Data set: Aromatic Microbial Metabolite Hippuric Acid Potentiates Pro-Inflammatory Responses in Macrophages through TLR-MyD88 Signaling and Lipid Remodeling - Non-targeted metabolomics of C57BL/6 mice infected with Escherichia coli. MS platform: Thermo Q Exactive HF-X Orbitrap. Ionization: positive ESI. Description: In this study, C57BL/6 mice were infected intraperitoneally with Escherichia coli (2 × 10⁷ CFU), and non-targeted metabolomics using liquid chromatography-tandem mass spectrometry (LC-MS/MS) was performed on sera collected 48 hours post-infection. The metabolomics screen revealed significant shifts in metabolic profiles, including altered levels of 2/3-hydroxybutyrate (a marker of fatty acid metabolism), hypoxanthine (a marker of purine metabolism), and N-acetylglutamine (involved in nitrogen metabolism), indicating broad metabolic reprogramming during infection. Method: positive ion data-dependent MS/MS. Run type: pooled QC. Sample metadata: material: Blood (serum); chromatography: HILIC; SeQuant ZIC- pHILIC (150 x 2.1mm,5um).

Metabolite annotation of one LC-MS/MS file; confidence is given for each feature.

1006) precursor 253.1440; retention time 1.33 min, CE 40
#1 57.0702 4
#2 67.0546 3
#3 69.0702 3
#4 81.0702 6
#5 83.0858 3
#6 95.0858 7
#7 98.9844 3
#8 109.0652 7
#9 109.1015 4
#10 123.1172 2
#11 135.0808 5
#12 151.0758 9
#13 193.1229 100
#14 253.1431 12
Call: Composition C14H21O4+; not identified further.
Fragment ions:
  81.0702 C6H9+ (loss of C8H12O4)
  95.0858 C7H11+ (loss of C7H10O4)
  109.0652 C7H9O+ (loss of C7H12O3)
  109.1015 C8H13+ (loss of C6H8O4)
  135.0808 C9H11O+ (loss of C5H10O3)
  151.0758 C9H11O2+ (loss of C5H10O2)
  193.1229 C12H17O2+ (loss of C2H4O2)
  253.1431 precursor

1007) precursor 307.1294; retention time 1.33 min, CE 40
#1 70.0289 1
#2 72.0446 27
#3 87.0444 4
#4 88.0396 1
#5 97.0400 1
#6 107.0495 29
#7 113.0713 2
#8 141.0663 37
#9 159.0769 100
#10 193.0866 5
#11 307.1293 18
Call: Best ion formula, uncertain: C15H19N2O5+. This ion alone may not settle the call.
Fragment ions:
  72.0446 C3H6NO+
  87.0444 C4H7O2+
  107.0495 C7H7O+
  141.0663 C6H9N2O2+ (loss of C9H10O3)
  159.0769 C6H11N2O3+ (loss of C9H8O2)
  193.0866 C11H13O3+ (loss of C4H6N2O2)
  307.1293 precursor

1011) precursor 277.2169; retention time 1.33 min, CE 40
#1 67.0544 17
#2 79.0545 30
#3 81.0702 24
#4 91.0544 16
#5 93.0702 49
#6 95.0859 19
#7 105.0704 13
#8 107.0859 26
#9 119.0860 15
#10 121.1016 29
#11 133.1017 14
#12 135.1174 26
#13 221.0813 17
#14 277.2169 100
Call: Composition C18H29O2+; not identified further.
Fragment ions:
  67.0544 C5H7+
  79.0545 C6H7+ (loss of C12H22O2)
  81.0702 C6H9+ (loss of C12H20O2)
  91.0544 C7H7+ (loss of C11H22O2)
  93.0702 C7H9+ (loss of C11H20O2)
  95.0859 C7H11+ (loss of C11H18O2)
  105.0704 C8H9+ (loss of C10H20O2)
  107.0859 C8H11+ (loss of C10H18O2)
  119.0860 C9H11+ (loss of C9H18O2)
  121.1016 C9H13+ (loss of C9H16O2)
  133.1017 C10H13+ (loss of C8H16O2)
  135.1174 C10H15+ (loss of C8H14O2)
  277.2169 precursor

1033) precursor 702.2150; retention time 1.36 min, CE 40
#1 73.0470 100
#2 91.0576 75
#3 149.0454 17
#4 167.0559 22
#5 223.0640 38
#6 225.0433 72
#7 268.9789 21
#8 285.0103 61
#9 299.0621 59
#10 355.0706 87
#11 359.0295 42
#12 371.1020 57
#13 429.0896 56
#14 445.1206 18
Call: No confident match or formula.

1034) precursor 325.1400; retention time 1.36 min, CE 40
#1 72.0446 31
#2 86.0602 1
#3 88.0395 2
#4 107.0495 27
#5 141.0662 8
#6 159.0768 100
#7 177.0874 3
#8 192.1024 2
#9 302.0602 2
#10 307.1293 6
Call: Best ion formula, uncertain: C15H21N2O6+.
Fragment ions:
  72.0446 C3H6NO+
  107.0495 C7H7O+
  141.0662 C6H9N2O2+ (loss of C9H12O4)
  159.0768 C6H11N2O3+ (loss of C9H10O3)
  307.1293 C15H19N2O5+ (loss of H2O)

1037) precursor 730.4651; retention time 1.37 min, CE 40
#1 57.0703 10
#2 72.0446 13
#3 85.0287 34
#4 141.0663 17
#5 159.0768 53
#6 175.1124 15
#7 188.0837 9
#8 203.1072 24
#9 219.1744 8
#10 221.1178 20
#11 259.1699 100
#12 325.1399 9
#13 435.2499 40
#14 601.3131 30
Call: C40H64N3O9+; most likely C40H60N2O9 as [M+NH4]+. No structure assigned. Class: Carboxylic acids and derivatives.
Fragment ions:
  57.0703 C4H9+
  72.0446 C3H6NO+
  85.0287 C4H5O2+
  141.0663 C6H9N2O2+
  159.0768 C6H11N2O3+
  175.1124 C12H15O+
  203.1072 C13H15O2+
  219.1744 C15H23O+
  221.1178 C13H17O3+
  259.1699 C17H23O2+
  325.1399 C15H21N2O6+
  435.2499 C23H35N2O6+
  601.3131 C32H45N2O9+ (loss of C8H19N)
Candidates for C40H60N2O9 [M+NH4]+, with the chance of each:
  0.14 CC(C)(C)c1cc(CCC(=O)OCCNC(=O)C(=O)NCCOC(=O)CCc2cc(C(C)(C)C)c(O)c(C(C)(C)CO)c2)cc(C(C)(C)C)c1O (in silico)
  0.86 not listed

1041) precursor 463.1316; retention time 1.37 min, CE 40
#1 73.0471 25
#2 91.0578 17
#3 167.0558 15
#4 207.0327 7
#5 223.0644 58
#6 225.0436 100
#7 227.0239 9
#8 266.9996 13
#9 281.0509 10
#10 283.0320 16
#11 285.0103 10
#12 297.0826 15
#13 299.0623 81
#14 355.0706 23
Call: Unassigned.

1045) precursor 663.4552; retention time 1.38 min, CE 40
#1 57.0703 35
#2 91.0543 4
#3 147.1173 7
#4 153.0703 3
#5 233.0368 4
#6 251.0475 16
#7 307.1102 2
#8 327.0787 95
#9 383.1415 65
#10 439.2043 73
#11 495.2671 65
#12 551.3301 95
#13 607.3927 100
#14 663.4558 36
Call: Formula C42H63O4P, ion [M+H]+. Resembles Tris(2,4-di-tert-butylphenyl)phosphate (CC(C)(C)c1ccc(OP(=O)(Oc2ccc(C(C)(C)C)cc2C(C)(C)C)Oc2ccc(C(C)(C)C)cc2C(C)(C)C)c(C(C)(C)C)c1) but not peak for peak; possibly an isomer. Compound class: Organic acids and derivatives > Organic phosphoric acids and derivatives.
Fragment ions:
  327.0787 C18H16O4P+
  383.1415 C22H24O4P+
  439.2043 C26H32O4P+
  495.2671 C30H40O4P+ (loss of C12H24)
  551.3301 C34H48O4P+ (loss of C8H16)
  607.3927 C38H56O4P+ (loss of C4H8)
  663.4558 precursor

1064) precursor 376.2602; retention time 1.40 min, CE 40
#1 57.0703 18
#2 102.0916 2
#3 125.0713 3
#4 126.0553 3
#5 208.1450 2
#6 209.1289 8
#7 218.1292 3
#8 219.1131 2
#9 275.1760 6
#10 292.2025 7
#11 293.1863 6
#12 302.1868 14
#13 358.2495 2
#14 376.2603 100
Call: Composition C21H34N3O3+; not identified further. Class: Benzene and substituted derivatives.
Fragment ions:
  57.0703 C4H9+
  102.0916 C5H12NO+
  125.0713 C6H9N2O+
  126.0553 C6H8NO2+
  208.1450 C11H18N3O+ (loss of C10H16O2)
  209.1289 C11H17N2O2+ (loss of C10H17NO)
  218.1292 C12H16N3O+ (loss of C9H18O2)
  219.1131 C12H15N2O2+ (loss of C9H19NO)
  275.1760 C16H23N2O2+ (loss of C5H11NO)
  292.2025 C16H26N3O2+ (loss of C5H8O)
  293.1863 C16H25N2O3+ (loss of C5H9N)
  302.1868 C17H24N3O2+ (loss of C4H10O)
  358.2495 C21H32N3O2+ (loss of H2O)
  376.2603 precursor

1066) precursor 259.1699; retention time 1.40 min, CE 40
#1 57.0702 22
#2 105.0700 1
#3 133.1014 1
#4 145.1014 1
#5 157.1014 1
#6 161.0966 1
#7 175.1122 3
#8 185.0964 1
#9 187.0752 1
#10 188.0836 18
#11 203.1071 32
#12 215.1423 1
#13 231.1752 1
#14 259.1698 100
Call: Composition C17H23O2+; not identified further.
Fragment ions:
  57.0702 C4H9+
  161.0966 C11H13O+ (loss of C6H10O)
  175.1122 C12H15O+ (loss of C5H8O)
  185.0964 C13H13O+ (loss of C4H10O)
  188.0836 C12H12O2+•
  203.1071 C13H15O2+ (loss of C4H8)
  259.1698 precursor

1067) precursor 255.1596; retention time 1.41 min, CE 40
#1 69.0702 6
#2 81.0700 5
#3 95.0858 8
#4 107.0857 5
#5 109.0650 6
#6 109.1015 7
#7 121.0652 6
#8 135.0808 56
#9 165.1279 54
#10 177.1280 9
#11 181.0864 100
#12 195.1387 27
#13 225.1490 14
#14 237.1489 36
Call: Composition C14H23O4+; not identified further.
Fragment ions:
  69.0702 C5H9+ (loss of C9H14O4)
  81.0700 C6H9+ (loss of C8H14O4)
  95.0858 C7H11+ (loss of C7H12O4)
  107.0857 C8H11+ (loss of C6H12O4)
  109.0650 C7H9O+ (loss of C7H14O3)
  109.1015 C8H13+ (loss of C6H10O4)
  121.0652 C8H9O+ (loss of C6H14O3)
  135.0808 C9H11O+ (loss of C5H12O3)
  165.1279 C11H17O+ (loss of C3H6O3)
  177.1280 C12H17O+ (loss of C2H6O3)
  181.0864 C10H13O3+ (loss of C4H10O)
  195.1387 C12H19O2+ (loss of C2H4O2)
  225.1490 C13H21O3+ (loss of CH2O)
  237.1489 C14H21O3+ (loss of H2O)

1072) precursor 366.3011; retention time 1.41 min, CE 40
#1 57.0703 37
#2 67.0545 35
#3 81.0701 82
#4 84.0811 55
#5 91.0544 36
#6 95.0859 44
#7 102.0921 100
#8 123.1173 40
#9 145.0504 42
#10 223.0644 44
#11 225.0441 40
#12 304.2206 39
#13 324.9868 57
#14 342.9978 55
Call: Composition C22H40NO3+; not identified further.
Fragment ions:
  57.0703 C4H9+
  67.0545 C5H7+
  81.0701 C6H9+
  91.0544 C7H7+
  95.0859 C7H11+
  123.1173 C9H15+

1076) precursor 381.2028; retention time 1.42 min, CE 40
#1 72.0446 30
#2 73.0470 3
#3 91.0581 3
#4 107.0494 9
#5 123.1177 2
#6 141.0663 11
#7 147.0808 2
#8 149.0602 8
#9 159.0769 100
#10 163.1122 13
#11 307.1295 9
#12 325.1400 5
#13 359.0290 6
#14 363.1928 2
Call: Best ion formula, uncertain: C19H29N2O6+.
Fragment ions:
  72.0446 C3H6NO+
  107.0494 C7H7O+
  141.0663 C6H9N2O2+
  149.0602 C9H9O2+
  159.0769 C6H11N2O3+
  163.1122 C11H15O+
  307.1295 C15H19N2O5+ (loss of C4H10O)
  325.1400 C15H21N2O6+ (loss of C4H8)

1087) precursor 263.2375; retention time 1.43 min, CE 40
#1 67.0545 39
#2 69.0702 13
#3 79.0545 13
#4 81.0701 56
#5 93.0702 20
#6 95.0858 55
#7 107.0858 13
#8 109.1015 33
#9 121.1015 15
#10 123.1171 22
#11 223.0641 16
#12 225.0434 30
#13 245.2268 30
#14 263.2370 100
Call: Composition C18H31O+; not identified further. Class: Fatty Acyls.
Fragment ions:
  67.0545 C5H7+ (loss of C13H24O)
  69.0702 C5H9+ (loss of C13H22O)
  79.0545 C6H7+ (loss of C12H24O)
  81.0701 C6H9+ (loss of C12H22O)
  93.0702 C7H9+ (loss of C11H22O)
  95.0858 C7H11+ (loss of C11H20O)
  107.0858 C8H11+ (loss of C10H20O)
  109.1015 C8H13+ (loss of C10H18O)
  121.1015 C9H13+ (loss of C9H18O)
  123.1171 C9H15+ (loss of C9H16O)
  245.2268 C18H29+ (loss of H2O)
  263.2370 precursor

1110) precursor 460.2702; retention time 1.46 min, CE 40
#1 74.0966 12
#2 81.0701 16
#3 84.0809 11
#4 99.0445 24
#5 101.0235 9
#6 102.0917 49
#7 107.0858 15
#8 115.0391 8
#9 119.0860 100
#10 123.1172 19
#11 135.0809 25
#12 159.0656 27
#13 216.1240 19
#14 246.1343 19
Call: The ion is best explained as C26H38NO6+.
Fragment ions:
  74.0966 C4H12N+
  81.0701 C6H9+
  84.0809 C5H10N+
  99.0445 C5H7O2+
  101.0235 C4H5O3+
  102.0917 C5H12NO+
  107.0858 C8H11+
  115.0391 C5H7O3+
  119.0860 C9H11+
  123.1172 C9H15+
  135.0809 C9H11O+
  159.0656 C7H11O4+
  216.1240 C10H18NO4+
  246.1343 C11H20NO5+

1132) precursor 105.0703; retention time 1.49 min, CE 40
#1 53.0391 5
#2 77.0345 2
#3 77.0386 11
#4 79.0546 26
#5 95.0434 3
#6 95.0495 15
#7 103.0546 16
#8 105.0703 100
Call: Composition C8H9+; not identified further.
Fragment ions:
  53.0391 C4H5+ (loss of C4H4)
  77.0386 C6H5+ (loss of C2H4)
  79.0546 C6H7+ (loss of C2H2)
  105.0703 precursor

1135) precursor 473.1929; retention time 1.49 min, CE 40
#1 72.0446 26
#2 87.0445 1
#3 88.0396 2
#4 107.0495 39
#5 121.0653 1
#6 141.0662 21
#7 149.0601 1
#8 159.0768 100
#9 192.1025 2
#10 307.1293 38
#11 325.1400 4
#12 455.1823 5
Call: Best ion formula, uncertain: C24H29N2O8+.
Fragment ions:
  72.0446 C3H6NO+
  107.0495 C7H7O+
  141.0662 C6H9N2O2+
  159.0768 C6H11N2O3+
  307.1293 C15H19N2O5+ (loss of C9H10O3)
  455.1823 C24H27N2O7+ (loss of H2O)

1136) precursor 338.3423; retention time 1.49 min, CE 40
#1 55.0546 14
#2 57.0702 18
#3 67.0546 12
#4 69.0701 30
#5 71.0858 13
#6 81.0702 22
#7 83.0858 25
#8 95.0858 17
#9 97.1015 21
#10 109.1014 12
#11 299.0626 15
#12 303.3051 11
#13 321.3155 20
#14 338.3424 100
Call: [M+H]+ of FA 22:1 amide, C22H43NO; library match, given at the level the spectrum supports.
Fragment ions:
  55.0546 C4H7+
  57.0702 C4H9+
  67.0546 C5H7+
  69.0701 C5H9+
  71.0858 C5H11+
  81.0702 C6H9+
  83.0858 C6H11+
  95.0858 C7H11+
  97.1015 C7H13+
  109.1014 C8H13+
  303.3051 C22H39+ (loss of H2O + NH3)
  321.3155 C22H41O+ (loss of NH3)
  338.3424 precursor

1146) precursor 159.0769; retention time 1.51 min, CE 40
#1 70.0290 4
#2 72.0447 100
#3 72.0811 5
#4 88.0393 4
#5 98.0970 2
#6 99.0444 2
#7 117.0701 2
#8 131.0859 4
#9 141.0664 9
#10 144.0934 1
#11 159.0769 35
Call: Composition C6H11N2O3+; not identified further.
Fragment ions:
  70.0290 C3H4NO+ (loss of C3H7NO2)
  72.0447 C3H6NO+ (loss of C3H5NO2)
  72.0811 C4H10N+ (loss of C2HNO3)
  88.0393 C3H6NO2+ (loss of C3H5NO)
  141.0664 C6H9N2O2+ (loss of H2O)
  159.0769 precursor

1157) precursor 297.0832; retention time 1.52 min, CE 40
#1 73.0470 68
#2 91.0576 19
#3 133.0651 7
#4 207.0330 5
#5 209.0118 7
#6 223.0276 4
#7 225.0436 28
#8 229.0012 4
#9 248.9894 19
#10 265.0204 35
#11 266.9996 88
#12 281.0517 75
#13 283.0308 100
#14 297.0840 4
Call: Not annotated.

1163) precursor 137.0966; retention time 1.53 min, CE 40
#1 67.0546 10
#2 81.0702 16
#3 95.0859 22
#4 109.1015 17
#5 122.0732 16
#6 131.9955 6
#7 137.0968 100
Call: Composition C9H13O+; not identified further.
Fragment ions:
  67.0546 C5H7+ (loss of C4H6O)
  81.0702 C6H9+ (loss of C3H4O)
  95.0859 C7H11+ (loss of C2H2O)
  109.1015 C8H13+ (loss of CO)
  122.0732 C8H10O+•
  137.0968 precursor

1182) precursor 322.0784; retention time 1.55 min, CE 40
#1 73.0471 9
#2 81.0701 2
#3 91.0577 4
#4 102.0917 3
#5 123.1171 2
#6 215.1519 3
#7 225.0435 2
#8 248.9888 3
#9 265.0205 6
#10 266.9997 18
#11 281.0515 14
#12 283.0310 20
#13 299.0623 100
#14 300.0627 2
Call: Unknown.

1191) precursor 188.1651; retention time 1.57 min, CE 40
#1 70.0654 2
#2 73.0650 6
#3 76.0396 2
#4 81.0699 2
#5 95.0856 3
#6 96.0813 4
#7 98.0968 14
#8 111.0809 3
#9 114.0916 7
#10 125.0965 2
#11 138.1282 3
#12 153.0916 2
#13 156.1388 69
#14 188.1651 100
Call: C10H22NO2+; most likely C10H21NO2 as [M+H]+. No structure assigned.
Fragment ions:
  73.0650 C4H9O+ (loss of C6H13NO)
  96.0813 C6H10N+ (loss of C4H12O2)
  98.0968 C6H12N+ (loss of C4H10O2)
  111.0809 C7H11O+ (loss of C3H11NO)
  114.0916 C6H12NO+ (loss of C4H10O)
  156.1388 C9H18NO+ (loss of CH4O)
  188.1651 precursor

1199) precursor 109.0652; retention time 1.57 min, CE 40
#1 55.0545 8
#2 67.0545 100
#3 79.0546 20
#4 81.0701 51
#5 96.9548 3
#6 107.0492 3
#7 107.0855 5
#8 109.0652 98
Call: Composition C7H9O+; not identified further.
Fragment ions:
  55.0545 C4H7+ (loss of C3H2O)
  67.0545 C5H7+ (loss of C2H2O)
  79.0546 C6H7+ (loss of CH2O)
  81.0701 C6H9+ (loss of CO)
  109.0652 precursor

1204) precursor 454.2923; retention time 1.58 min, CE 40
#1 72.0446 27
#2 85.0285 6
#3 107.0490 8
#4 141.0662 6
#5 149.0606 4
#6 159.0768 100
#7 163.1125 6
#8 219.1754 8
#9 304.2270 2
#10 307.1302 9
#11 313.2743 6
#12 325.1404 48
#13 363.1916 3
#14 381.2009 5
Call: C23H40N3O6+; most likely C23H36N2O6 as [M+NH4]+. No structure assigned. Class: Carboxylic acids and derivatives.
Fragment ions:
  72.0446 C3H6NO+
  85.0285 C4H5O2+
  107.0490 C7H7O+
  141.0662 C6H9N2O2+
  159.0768 C6H11N2O3+
  163.1125 C11H15O+
  219.1754 C15H23O+
  313.2743 C19H37O3+ (loss of C4H3N3O3)
  325.1404 C15H21N2O6+ (loss of C8H19N)
Candidates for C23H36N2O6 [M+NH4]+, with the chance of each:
  0.23 CC(C)(C)c1cc(CCC(=O)OCCNC(=O)C(=O)NCCO)cc(C(C)(C)C)c1O (in silico)
  0.77 not listed

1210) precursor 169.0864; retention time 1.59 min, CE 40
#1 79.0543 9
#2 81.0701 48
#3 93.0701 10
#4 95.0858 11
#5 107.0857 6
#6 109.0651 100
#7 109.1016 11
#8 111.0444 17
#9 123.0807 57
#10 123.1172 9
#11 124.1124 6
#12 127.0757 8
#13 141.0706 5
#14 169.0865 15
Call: C9H13O3+; most likely C9H12O3 as [M+H]+. No structure assigned.
Fragment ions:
  79.0543 C6H7+ (loss of C3H6O3)
  81.0701 C6H9+ (loss of C3H4O3)
  93.0701 C7H9+ (loss of C2H4O3)
  95.0858 C7H11+ (loss of C2H2O3)
  107.0857 C8H11+ (loss of CH2O3)
  109.0651 C7H9O+ (loss of C2H4O2)
  111.0444 C6H7O2+ (loss of C3H6O)
  123.0807 C8H11O+ (loss of CH2O2)
  127.0757 C7H11O2+ (loss of C2H2O)
  169.0865 precursor
Candidates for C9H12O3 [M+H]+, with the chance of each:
  0.27 3-methyl-2-(3-oxobutyl)-2H-furan-5-one, CC(=O)CCC1OC(=O)C=C1C
  0.14 3,5-dimethyl-5-(2-oxopropyl)furan-2-one, CC(=O)CC1(C)C=C(C)C(=O)O1
  0.05 CC(=O)CCC1=C(C)COC1=O (in silico)
  0.54 not listed

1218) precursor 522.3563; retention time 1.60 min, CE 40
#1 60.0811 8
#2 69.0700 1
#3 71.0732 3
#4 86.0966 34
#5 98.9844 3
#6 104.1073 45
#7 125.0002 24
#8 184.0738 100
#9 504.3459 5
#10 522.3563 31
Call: Level 3: LPC 18:1 | C26H52NO7P | [M+H]+.
Fragment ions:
  60.0811 C3H10N+
  86.0966 C5H12N+
  104.1073 C5H14NO+
  125.0002 C2H6O4P+
  184.0738 C5H15NO4P+
  504.3459 C26H51NO6P+ (loss of H2O)
  522.3563 precursor

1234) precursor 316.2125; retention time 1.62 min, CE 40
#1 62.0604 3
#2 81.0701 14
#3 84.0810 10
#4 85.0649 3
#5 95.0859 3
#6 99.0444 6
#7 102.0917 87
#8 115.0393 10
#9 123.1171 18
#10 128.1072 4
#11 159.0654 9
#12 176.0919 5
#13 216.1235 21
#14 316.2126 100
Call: Composition C16H30NO5+; not identified further.
Fragment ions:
  81.0701 C6H9+
  84.0810 C5H10N+
  99.0444 C5H7O2+
  102.0917 C5H12NO+
  115.0393 C5H7O3+
  123.1171 C9H15+ (loss of C7H15NO5)
  128.1072 C7H14NO+ (loss of C9H16O4)
  159.0654 C7H11O4+ (loss of C9H19NO)
  176.0919 C7H14NO4+ (loss of C9H16O)
  216.1235 C10H18NO4+ (loss of C6H12O)
  316.2126 precursor

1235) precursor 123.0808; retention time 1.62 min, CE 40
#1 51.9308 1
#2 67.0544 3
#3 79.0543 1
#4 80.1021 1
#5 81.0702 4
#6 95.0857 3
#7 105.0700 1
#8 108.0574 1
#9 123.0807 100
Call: Composition C8H11O+; not identified further. Class: Phenols.
Fragment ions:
  67.0544 C5H7+ (loss of C3H4O)
  79.0543 C6H7+ (loss of C2H4O)
  81.0702 C6H9+ (loss of C2H2O)
  95.0857 C7H11+ (loss of CO)
  105.0700 C8H9+ (loss of H2O)
  108.0574 C7H8O+•
  123.0807 precursor

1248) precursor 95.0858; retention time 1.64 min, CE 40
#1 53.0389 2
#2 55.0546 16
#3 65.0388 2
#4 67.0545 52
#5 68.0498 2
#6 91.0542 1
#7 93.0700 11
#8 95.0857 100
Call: Composition C7H11+; not identified further.
Fragment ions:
  55.0546 C4H7+ (loss of C3H4)
  65.0388 C5H5+ (loss of C2H6)
  67.0545 C5H7+ (loss of C2H4)
  95.0857 precursor

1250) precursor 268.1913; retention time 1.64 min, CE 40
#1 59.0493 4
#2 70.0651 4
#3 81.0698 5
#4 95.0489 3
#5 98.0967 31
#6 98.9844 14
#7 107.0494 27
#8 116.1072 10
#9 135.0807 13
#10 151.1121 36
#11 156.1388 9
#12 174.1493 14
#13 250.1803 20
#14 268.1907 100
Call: Composition C15H26NO3+; not identified further. Class: Phenol ethers.
Fragment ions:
  59.0493 C3H7O+
  70.0651 C4H8N+ (loss of C11H18O3)
  81.0698 C6H9+ (loss of C9H17NO3)
  95.0489 C6H7O+ (loss of C9H19NO2)
  98.0967 C6H12N+ (loss of C9H14O3)
  107.0494 C7H7O+ (loss of C8H19NO2)
  116.1072 C6H14NO+ (loss of C9H12O2)
  135.0807 C9H11O+ (loss of C6H15NO2)
  151.1121 C10H15O+ (loss of C5H11NO2)
  156.1388 C9H18NO+ (loss of C6H8O2)
  174.1493 C9H20NO2+ (loss of C6H6O)
  250.1803 C15H24NO2+ (loss of H2O)
  268.1907 precursor

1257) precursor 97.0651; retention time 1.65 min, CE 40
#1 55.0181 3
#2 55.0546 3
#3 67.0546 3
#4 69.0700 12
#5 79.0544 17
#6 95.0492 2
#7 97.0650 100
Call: Composition C6H9O+; not identified further. Class: Organooxygen compounds. Possibly formed in the source.
Fragment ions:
  55.0181 C3H3O+ (loss of C3H6)
  55.0546 C4H7+ (loss of C2H2O)
  67.0546 C5H7+ (loss of CH2O)
  69.0700 C5H9+ (loss of CO)
  79.0544 C6H7+ (loss of H2O)
  97.0650 precursor

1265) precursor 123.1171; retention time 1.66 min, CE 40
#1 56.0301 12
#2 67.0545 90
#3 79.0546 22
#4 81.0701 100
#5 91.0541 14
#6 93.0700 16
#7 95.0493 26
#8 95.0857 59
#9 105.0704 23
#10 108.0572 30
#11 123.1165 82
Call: Composition C9H15+; not identified further. Possibly formed in the source.
Fragment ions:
  67.0545 C5H7+ (loss of C4H8)
  79.0546 C6H7+ (loss of C3H8)
  81.0701 C6H9+ (loss of C3H6)
  93.0700 C7H9+ (loss of C2H6)
  95.0857 C7H11+ (loss of C2H4)
  123.1165 precursor
